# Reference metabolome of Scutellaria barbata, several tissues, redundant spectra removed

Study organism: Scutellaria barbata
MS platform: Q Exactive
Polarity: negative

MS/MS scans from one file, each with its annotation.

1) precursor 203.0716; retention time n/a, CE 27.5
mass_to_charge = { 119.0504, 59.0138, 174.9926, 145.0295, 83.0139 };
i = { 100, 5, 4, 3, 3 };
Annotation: Composition C12H11O3-; not identified further. Class: Cinnamic acids and derivatives. Estimated probability 1.00.
Assigned peaks: 119.0504 = C8H7O- (C4H4O2 lost); 59.0138 = C2H3O2-

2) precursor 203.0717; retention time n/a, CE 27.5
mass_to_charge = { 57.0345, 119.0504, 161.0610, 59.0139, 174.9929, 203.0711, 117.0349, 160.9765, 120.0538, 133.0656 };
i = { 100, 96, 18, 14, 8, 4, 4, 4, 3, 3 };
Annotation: Composition C12H11O3-; not identified further. Estimated probability 1.00.
Assigned peaks: 203.0711 = C12H11O3- precursor; 161.0610 = C10H9O2- (C2H2O lost); 119.0504 = C8H7O- (C4H4O2 lost); 59.0139 = C2H3O2-; 57.0345 = C3H5O-

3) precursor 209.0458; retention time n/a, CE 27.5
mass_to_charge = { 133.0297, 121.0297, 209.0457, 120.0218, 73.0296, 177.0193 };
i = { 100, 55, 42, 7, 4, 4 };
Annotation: Likely formula C10H10O5 ([M-H]-, ion C10H9O5-). Estimated probability 0.99.
Assigned peaks: 209.0457 = C10H9O5- precursor; 133.0297 = C8H5O2- (C2H4O3 lost); 121.0297 = C7H5O2- (C3H4O3 lost); 73.0296 = C3H5O2-
Structure candidates for C10H10O5 [M-H]-, most likely first: methyl 3-(2,5-dihydroxyphenyl)-3-oxopropanoate, COC(=O)CC(=O)c1cc(O)ccc1O: 0.08; methyl 3-(3,4-dihydroxyphenyl)-3-oxopropanoate, COC(=O)CC(=O)c1ccc(O)c(O)c1 (in silico): 0.08; methyl 3-(2,3-dihydroxyphenyl)-3-oxopropanoate, COC(=O)CC(=O)c1cccc(O)c1O: 0.05; something else: 0.79

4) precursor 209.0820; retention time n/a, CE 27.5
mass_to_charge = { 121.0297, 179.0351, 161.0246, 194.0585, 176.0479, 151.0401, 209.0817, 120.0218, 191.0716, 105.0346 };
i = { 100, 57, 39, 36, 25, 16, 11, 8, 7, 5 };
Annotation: Composition C11H13O4-; not identified further. Class: Phenols. Estimated probability 1.00.
Assigned peaks: 209.0817 = C11H13O4- precursor; 194.0585 = C10H10O4-•; 191.0716 = C11H11O3- (H2O lost); 179.0351 = C9H7O4- (C2H6 lost); 176.0479 = C10H8O3-•; 161.0246 = C9H5O3- (C2H8O lost); 151.0401 = C8H7O3- (C3H6O lost); 121.0297 = C7H5O2- (C4H8O2 lost); 105.0346 = C7H5O-

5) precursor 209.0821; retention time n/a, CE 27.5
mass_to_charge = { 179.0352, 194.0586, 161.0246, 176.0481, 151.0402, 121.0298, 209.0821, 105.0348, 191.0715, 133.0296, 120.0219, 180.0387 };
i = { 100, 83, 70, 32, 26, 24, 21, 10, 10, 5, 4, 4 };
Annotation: Composition C11H13O4-; not identified further. Class: Phenols. Estimated probability 1.00.
Assigned peaks: 209.0821 = C11H13O4- precursor; 194.0586 = C10H10O4-•; 191.0715 = C11H11O3- (H2O lost); 179.0352 = C9H7O4- (C2H6 lost); 176.0481 = C10H8O3-•; 161.0246 = C9H5O3- (C2H8O lost); 151.0402 = C8H7O3- (C3H6O lost); 133.0296 = C8H5O2- (C3H8O2 lost); 121.0298 = C7H5O2- (C4H8O2 lost); 105.0348 = C7H5O-

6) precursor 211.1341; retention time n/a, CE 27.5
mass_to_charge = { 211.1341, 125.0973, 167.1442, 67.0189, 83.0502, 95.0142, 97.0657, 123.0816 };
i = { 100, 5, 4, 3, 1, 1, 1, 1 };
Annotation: Likely formula C12H20O3 ([M-H]-, ion C12H19O3-). Estimated probability 0.97.
Assigned peaks: 211.1341 = C12H19O3- precursor; 167.1442 = C11H19O- (CO2 lost); 125.0973 = C8H13O- (C4H6O2 lost); 123.0816 = C8H11O- (C4H8O2 lost); 97.0657 = C6H9O-; 95.0142 = C5H3O2-; 83.0502 = C5H7O-; 67.0189 = C4H3O-

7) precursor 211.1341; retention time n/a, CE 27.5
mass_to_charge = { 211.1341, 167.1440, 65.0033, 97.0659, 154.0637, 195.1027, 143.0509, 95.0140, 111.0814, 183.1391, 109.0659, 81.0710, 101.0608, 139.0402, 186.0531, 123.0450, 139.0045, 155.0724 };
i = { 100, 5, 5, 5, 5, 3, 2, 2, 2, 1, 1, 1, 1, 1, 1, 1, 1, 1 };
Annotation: Likely formula C12H20O3 ([M-H]-, ion C12H19O3-). Estimated probability 0.96.
Assigned peaks: 211.1341 = C12H19O3- precursor; 195.1027 = C11H15O3- (CH4 lost); 183.1391 = C11H19O2- (CO lost); 167.1440 = C11H19O- (CO2 lost); 155.0724 = C8H11O3- (C4H8 lost); 154.0637 = C8H10O3-•; 139.0402 = C7H7O3- (C5H12 lost); 123.0450 = C7H7O2- (C5H12O lost); 111.0814 = C7H11O-; 109.0659 = C7H9O-; 101.0608 = C5H9O2-; 97.0659 = C6H9O-; 95.0140 = C5H3O2-; 81.0710 = C6H9-; 65.0033 = C4HO-

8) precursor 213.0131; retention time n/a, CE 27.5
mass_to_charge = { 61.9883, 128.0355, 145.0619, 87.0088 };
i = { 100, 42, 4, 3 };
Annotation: Not annotated.

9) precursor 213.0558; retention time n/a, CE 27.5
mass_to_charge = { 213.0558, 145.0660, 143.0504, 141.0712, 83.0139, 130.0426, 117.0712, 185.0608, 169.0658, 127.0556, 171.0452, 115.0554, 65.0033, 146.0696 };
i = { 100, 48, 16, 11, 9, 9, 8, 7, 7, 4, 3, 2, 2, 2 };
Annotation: Likely formula C13H10O3 ([M-H]-, ion C13H9O3-). Estimated probability 0.99.
Assigned peaks: 213.0558 = C13H9O3- precursor; 185.0608 = C12H9O2- (CO lost); 171.0452 = C11H7O2- (C2H2O lost); 169.0658 = C12H9O- (CO2 lost); 143.0504 = C10H7O- (C3H2O2 lost); 141.0712 = C11H9- (C2O3 lost); 130.0426 = C9H6O-•; 127.0556 = C10H7- (C3H2O3 lost); 115.0554 = C9H7- (C4H2O3 lost); 83.0139 = C4H3O2-; 65.0033 = C4HO-
Structure candidates for C13H10O3 [M-H]-, most likely first: 6H-benzo[c]chromene-1,3-diol, Oc1cc(O)c2c(c1)OCc1ccccc1-2: 0.50; 9H-xanthene-1,3-diol, Oc1cc(O)c2c(c1)Oc1ccccc1C2: 0.10; 6-(2-phenylethenyl)pyran-2,4-dione, O=C1C=C(C=Cc2ccccc2)OC(=O)C1: 0.06; something else: 0.34

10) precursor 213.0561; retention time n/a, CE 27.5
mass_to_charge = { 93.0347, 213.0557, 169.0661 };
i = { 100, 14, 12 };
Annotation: Likely formula C13H10O3 ([M-H]-, ion C13H9O3-). Estimated probability 1.00.
Assigned peaks: 213.0557 = C13H9O3- precursor; 169.0661 = C12H9O- (CO2 lost); 93.0347 = C6H5O-
Structure candidates for C13H10O3 [M-H]-, most likely first: Phenyl salicylate, O=C(Oc1ccccc1)c1ccccc1O: 0.30; 3-Phenoxybenzoic acid, O=C(O)c1cccc(Oc2ccccc2)c1: 0.10; Diphenyl carbonate, O=C(Oc1ccccc1)Oc1ccccc1: 0.06; 4-phenoxybenzoic acid, O=C(O)c1ccc(Oc2ccccc2)cc1: 0.04; something else: 0.50

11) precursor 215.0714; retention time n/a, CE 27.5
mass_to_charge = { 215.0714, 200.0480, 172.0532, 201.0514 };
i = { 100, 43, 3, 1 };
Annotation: Composition C13H11O3-; not identified further. Estimated probability 1.00.
Assigned peaks: 215.0714 = C13H11O3- precursor; 200.0480 = C12H8O3-•

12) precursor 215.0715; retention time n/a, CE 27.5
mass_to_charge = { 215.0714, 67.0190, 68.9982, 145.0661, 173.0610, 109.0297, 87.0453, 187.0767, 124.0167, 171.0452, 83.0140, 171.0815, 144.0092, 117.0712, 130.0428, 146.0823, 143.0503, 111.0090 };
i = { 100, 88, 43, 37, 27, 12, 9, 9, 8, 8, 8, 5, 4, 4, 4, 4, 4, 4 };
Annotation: Composition C13H11O3-; not identified further. Estimated probability 1.00.
Assigned peaks: 215.0714 = C13H11O3- precursor; 187.0767 = C12H11O2- (CO lost); 173.0610 = C11H9O2- (C2H2O lost); 171.0815 = C12H11O- (CO2 lost); 171.0452 = C11H7O2- (C2H4O lost); 145.0661 = C10H9O- (C3H2O2 lost); 143.0503 = C10H7O- (C3H4O2 lost); 117.0712 = C9H9- (C4H2O3 lost); 109.0297 = C6H5O2-; 83.0140 = C4H3O2-; 68.9982 = C3HO2-; 67.0190 = C4H3O-

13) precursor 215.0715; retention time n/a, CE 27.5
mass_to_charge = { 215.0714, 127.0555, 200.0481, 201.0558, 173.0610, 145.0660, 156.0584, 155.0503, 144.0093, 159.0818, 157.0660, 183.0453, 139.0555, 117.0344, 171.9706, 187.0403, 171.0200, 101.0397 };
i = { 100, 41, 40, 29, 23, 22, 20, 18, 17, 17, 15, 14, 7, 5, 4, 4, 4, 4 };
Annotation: Composition C13H11O3-; not identified further. Estimated probability 0.99.
Assigned peaks: 215.0714 = C13H11O3- precursor; 201.0558 = C12H9O3- (CH2 lost); 200.0481 = C12H8O3-•; 187.0403 = C11H7O3- (C2H4 lost); 183.0453 = C12H7O2- (CH4O lost); 173.0610 = C11H9O2- (C2H2O lost); 159.0818 = C11H11O- (C2O2 lost); 157.0660 = C11H9O- (C2H2O2 lost); 156.0584 = C11H8O-•; 155.0503 = C11H7O- (C2H4O2 lost); 145.0660 = C10H9O- (C3H2O2 lost); 139.0555 = C11H7- (C2H4O3 lost); 127.0555 = C10H7- (C3H4O3 lost); 117.0344 = C8H5O- (C5H6O2 lost); 101.0397 = C8H5-

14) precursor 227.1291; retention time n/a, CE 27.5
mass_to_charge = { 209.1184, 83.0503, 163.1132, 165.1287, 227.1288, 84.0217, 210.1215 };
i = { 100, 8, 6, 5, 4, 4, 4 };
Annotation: Composition C12H19O4-; not identified further. Estimated probability 1.00.
Assigned peaks: 227.1288 = C12H19O4- precursor; 209.1184 = C12H17O3- (H2O lost); 165.1287 = C11H17O- (CH2O3 lost); 163.1132 = C11H15O- (CH2O2 + H2O lost); 83.0503 = C5H7O-

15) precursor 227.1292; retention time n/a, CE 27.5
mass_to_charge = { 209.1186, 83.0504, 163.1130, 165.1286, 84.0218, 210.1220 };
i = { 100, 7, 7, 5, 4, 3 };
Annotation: Composition C12H19O4-; not identified further. Estimated probability 1.00.
Assigned peaks: 209.1186 = C12H17O3- (H2O lost); 165.1286 = C11H17O- (CH2O3 lost); 163.1130 = C11H15O- (CH2O2 + H2O lost); 83.0504 = C5H7O-

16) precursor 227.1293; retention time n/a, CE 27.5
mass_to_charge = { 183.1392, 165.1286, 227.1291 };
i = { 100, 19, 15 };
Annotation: Composition C12H19O4-; not identified further. Class: Fatty Acyls. Estimated probability 1.00.
Assigned peaks: 227.1291 = C12H19O4- precursor; 183.1392 = C11H19O2- (CO2 lost); 165.1286 = C11H17O- (CH2O3 lost)

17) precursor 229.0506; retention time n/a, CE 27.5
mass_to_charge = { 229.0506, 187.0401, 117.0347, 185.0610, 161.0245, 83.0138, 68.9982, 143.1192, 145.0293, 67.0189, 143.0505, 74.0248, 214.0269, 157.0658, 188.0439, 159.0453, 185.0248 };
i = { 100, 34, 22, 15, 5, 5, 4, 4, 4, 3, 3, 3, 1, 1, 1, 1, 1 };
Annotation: Likely formula C13H10O4 ([M-H]-, ion C13H9O4-). Estimated probability 1.00.
Assigned peaks: 229.0506 = C13H9O4- precursor; 187.0401 = C11H7O3- (C2H2O lost); 185.0610 = C12H9O2- (CO2 lost); 161.0245 = C9H5O3- (C4H4O lost); 145.0293 = C9H5O2- (C4H4O2 lost); 143.0505 = C10H7O- (C3H2O3 lost); 117.0347 = C8H5O-; 83.0138 = C4H3O2-; 68.9982 = C3HO2-; 67.0189 = C4H3O-
Structure candidates for C13H10O4 [M-H]-, most likely first: 3-(3-oxo-2-benzofuran-1-ylidene)pentane-2,4-dione, CC(=O)C(C(C)=O)=C1OC(=O)c2ccccc21: 0.10; 3-[(Z)-1-hydroxy-3-oxobut-1-enyl]chromen-2-one, CC(=O)C=C(O)c1cc2ccccc2oc1=O: 0.05; something else: 0.85

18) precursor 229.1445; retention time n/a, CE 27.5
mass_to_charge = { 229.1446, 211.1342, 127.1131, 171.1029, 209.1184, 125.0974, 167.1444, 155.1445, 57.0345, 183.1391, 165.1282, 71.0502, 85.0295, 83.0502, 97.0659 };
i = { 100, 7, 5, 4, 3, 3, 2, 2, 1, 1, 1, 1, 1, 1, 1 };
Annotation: Composition C12H21O4-; not identified further. Estimated probability 1.00.
Assigned peaks: 229.1446 = C12H21O4- precursor; 211.1342 = C12H19O3- (H2O lost); 183.1391 = C11H19O2- (CH2O2 lost); 171.1029 = C9H15O3- (C3H6O lost); 167.1444 = C11H19O- (CH2O3 lost); 165.1282 = C11H17O- (CH2O2 + H2O lost); 155.1445 = C10H19O- (C2H2O3 lost); 127.1131 = C8H15O-; 125.0974 = C8H13O-; 97.0659 = C6H9O-; 85.0295 = C4H5O2-; 83.0502 = C5H7O-; 71.0502 = C4H7O-; 57.0345 = C3H5O-

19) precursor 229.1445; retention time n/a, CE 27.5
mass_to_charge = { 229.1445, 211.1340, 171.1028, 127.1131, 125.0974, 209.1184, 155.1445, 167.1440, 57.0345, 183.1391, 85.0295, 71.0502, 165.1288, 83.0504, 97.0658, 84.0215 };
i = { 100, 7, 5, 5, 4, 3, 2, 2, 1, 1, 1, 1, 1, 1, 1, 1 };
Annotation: Composition C12H21O4-; not identified further. Estimated probability 1.00.
Assigned peaks: 229.1445 = C12H21O4- precursor; 211.1340 = C12H19O3- (H2O lost); 183.1391 = C11H19O2- (CH2O2 lost); 171.1028 = C9H15O3- (C3H6O lost); 167.1440 = C11H19O- (CH2O3 lost); 165.1288 = C11H17O- (CH2O2 + H2O lost); 155.1445 = C10H19O- (C2H2O3 lost); 127.1131 = C8H15O-; 125.0974 = C8H13O-; 97.0658 = C6H9O-; 85.0295 = C4H5O2-; 83.0504 = C5H7O-; 71.0502 = C4H7O-; 57.0345 = C3H5O-

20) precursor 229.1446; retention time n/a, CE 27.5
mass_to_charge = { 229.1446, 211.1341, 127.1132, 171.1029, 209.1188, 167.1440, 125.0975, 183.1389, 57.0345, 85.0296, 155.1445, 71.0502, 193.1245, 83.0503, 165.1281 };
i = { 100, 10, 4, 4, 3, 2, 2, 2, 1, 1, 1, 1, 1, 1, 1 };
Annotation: Composition C12H21O4-; not identified further. Estimated probability 1.00.
Assigned peaks: 229.1446 = C12H21O4- precursor; 211.1341 = C12H19O3- (H2O lost); 193.1245 = C12H17O2- (2 H2O lost); 183.1389 = C11H19O2- (CH2O2 lost); 171.1029 = C9H15O3- (C3H6O lost); 167.1440 = C11H19O- (CH2O3 lost); 165.1281 = C11H17O- (CH2O2 + H2O lost); 155.1445 = C10H19O- (C2H2O3 lost); 127.1132 = C8H15O-; 125.0975 = C8H13O-; 85.0296 = C4H5O2-; 83.0503 = C5H7O-; 71.0502 = C4H7O-; 57.0345 = C3H5O-

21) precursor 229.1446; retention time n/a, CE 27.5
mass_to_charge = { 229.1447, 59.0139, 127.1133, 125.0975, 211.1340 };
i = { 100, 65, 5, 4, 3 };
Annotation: Composition C12H21O4-; not identified further. Estimated probability 1.00.
Assigned peaks: 229.1447 = C12H21O4- precursor; 211.1340 = C12H19O3- (H2O lost); 127.1133 = C8H15O-; 125.0975 = C8H13O-; 59.0139 = C2H3O2-

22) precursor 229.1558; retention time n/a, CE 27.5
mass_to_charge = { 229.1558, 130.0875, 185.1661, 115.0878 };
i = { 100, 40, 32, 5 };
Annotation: Likely formula C11H22N2O3 ([M-H]-, ion C11H21N2O3-). Class: Carboxylic acids and derivatives. Estimated probability 0.99.
Assigned peaks: 229.1558 = C11H21N2O3- precursor; 185.1661 = C10H21N2O- (CO2 lost); 130.0875 = C6H12NO2- (C5H9NO lost); 115.0878 = C5H11N2O-
Structure candidates for C11H22N2O3 [M-H]-, most likely first: Valylleucine, CC(C)CC(NC(=O)C(N)C(C)C)C(=O)O: 0.19; ValylIsoleucine, CCC(C)C(NC(=O)C(N)C(C)C)C(=O)O: 0.10; something else: 0.71

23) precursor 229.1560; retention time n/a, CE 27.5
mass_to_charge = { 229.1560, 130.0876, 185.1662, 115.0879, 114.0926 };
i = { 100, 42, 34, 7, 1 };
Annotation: Likely formula C11H22N2O3 ([M-H]-, ion C11H21N2O3-). Class: Carboxylic acids and derivatives. Estimated probability 1.00.
Assigned peaks: 229.1560 = C11H21N2O3- precursor; 185.1662 = C10H21N2O- (CO2 lost); 130.0876 = C6H12NO2- (C5H9NO lost); 115.0879 = C5H11N2O-
Structure candidates for C11H22N2O3 [M-H]-, most likely first: Valylleucine, CC(C)CC(NC(=O)C(N)C(C)C)C(=O)O: 0.19; ValylIsoleucine, CCC(C)C(NC(=O)C(N)C(C)C)C(=O)O: 0.10; something else: 0.71

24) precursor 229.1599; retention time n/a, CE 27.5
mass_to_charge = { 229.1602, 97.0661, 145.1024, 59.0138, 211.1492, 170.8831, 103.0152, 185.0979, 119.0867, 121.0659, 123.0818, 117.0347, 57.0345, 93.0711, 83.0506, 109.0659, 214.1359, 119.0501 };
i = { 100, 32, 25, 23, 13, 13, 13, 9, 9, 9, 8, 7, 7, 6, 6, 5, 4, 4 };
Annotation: Likely formula C16H22O ([M-H]-, ion C16H21O-). Estimated probability 0.91.
Assigned peaks: 229.1602 = C16H21O- precursor; 214.1359 = C15H18O-•; 211.1492 = C16H19- (H2O lost); 185.0979 = C13H13O- (C3H8 lost); 145.1024 = C11H13- (C5H8O lost); 123.0818 = C8H11O-; 121.0659 = C8H9O-; 119.0867 = C9H11-; 119.0501 = C8H7O-; 117.0347 = C8H5O-; 109.0659 = C7H9O-; 97.0661 = C6H9O-; 93.0711 = C7H9-; 83.0506 = C5H7O-; 57.0345 = C3H5O-

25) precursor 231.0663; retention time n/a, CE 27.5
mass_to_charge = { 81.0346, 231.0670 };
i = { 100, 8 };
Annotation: Likely formula C13H12O4 ([M-H]-, ion C13H11O4-). Estimated probability 0.88.
Assigned peaks: 231.0670 = C13H11O4- precursor; 81.0346 = C5H5O-

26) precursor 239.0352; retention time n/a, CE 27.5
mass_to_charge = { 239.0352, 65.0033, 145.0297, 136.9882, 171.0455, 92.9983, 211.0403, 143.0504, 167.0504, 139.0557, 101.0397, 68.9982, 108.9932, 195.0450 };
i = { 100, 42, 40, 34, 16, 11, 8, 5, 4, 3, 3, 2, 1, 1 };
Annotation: Composition C14H7O4-; not identified further. Estimated probability 1.00.
Assigned peaks: 239.0352 = C14H7O4- precursor; 211.0403 = C13H7O3- (CO lost); 167.0504 = C12H7O- (C2O3 lost); 139.0557 = C11H7- (C3O4 lost); 68.9982 = C3HO2-; 65.0033 = C4HO-

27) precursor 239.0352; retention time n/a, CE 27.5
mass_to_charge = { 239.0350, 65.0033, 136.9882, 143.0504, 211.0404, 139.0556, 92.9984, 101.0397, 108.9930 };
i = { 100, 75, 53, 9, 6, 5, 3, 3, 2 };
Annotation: Likely formula C14H8O4 ([M-H]-, ion C14H7O4-). Estimated probability 1.00.
Assigned peaks: 239.0350 = C14H7O4- precursor; 211.0404 = C13H7O3- (CO lost); 139.0556 = C11H7- (C3O4 lost); 65.0033 = C4HO-

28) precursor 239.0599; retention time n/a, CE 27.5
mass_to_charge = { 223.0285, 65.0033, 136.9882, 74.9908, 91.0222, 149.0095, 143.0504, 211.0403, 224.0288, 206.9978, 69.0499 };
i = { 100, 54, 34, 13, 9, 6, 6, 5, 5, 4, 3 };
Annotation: No annotation.

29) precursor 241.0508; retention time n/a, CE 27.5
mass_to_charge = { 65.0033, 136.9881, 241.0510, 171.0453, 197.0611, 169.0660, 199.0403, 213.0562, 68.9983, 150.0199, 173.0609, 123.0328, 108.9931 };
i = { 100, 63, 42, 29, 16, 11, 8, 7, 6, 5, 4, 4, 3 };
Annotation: Likely formula C14H10O4 ([M-H]-, ion C14H9O4-). Estimated probability 1.00.
Assigned peaks: 241.0510 = C14H9O4- precursor; 213.0562 = C13H9O3- (CO lost); 199.0403 = C12H7O3- (C2H2O lost); 197.0611 = C13H9O2- (CO2 lost); 171.0453 = C11H7O2- (C3H2O2 lost); 169.0660 = C12H9O- (C2O3 lost); 68.9983 = C3HO2-; 65.0033 = C4HO-
Structure candidates for C14H10O4 [M-H]-, most likely first: O=C1CC(=O)C2=C1OC(c1ccccc1)CC2=O (in silico): 0.09; 4,6-dihydroxy-2-phenyl-1-benzofuran-3-one, O=C1c2c(O)cc(O)cc2OC1c1ccccc1: 0.03; something else: 0.88
